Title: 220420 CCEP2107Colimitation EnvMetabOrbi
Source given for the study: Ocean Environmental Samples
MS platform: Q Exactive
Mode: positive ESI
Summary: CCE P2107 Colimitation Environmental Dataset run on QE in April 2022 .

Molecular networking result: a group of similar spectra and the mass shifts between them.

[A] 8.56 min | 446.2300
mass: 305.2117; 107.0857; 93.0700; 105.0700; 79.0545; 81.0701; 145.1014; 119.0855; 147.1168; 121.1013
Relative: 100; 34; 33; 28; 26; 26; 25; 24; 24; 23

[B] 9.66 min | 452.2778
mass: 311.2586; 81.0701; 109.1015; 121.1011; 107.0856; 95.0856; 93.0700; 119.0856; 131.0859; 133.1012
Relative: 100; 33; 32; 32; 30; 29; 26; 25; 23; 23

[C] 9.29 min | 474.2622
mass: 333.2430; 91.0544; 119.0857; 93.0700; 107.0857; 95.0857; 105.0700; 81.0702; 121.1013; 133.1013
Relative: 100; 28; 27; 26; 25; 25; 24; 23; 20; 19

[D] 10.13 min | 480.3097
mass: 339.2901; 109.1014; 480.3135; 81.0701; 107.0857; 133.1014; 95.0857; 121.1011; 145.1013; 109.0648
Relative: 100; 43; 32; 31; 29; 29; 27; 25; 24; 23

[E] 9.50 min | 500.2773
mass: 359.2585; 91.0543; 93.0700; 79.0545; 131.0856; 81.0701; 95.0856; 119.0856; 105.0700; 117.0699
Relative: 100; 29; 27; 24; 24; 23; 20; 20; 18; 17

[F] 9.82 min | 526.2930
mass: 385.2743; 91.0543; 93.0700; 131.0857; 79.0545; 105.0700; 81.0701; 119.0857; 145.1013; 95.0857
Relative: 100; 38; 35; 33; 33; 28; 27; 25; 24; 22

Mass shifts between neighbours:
F vs E: delta m/z 26.0157, +C2H2
E vs C: delta m/z 26.0152, +C2H2
D vs C: delta m/z 6.0475, +H6
C vs A: delta m/z 28.0321, +C2H4
D vs B: delta m/z 28.0319, +C2H4

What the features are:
E: Fragments: 359.2585 C23H35O3+, 91.0543 C7H7+. Level 3: LPE 20:5 | C25H42NO7P | [M+H]+. The chain is known only by its carbons and double bonds.
F: Ion formula C27H45NO7P+; adduct and structure open. Class: Glycerophospholipids.
C: Fragments are those of a lysophosphatidylethanolamine. Mass fits LPE 18:4, C23H40NO7P, as [M+H]+. Double-bond position and branching are not determined.
D: lysophosphatidylethanolamine; LPE 18:1; C23H46NO7P; [M+H]+. Double-bond position and branching are not determined.
A: Fragment formulas: 305.2117 C19H29O3+, 107.0857 C8H11+. Fragments are those of a lysophosphatidylethanolamine. Mass fits LPE 16:4, C21H36NO7P, as [M+H]+. The chain is known only by its carbons and double bonds.
B: [M+H]+ of LPE 16:1, C21H42NO7P (rule-based lipid annotation). Double-bond position and branching are not determined.
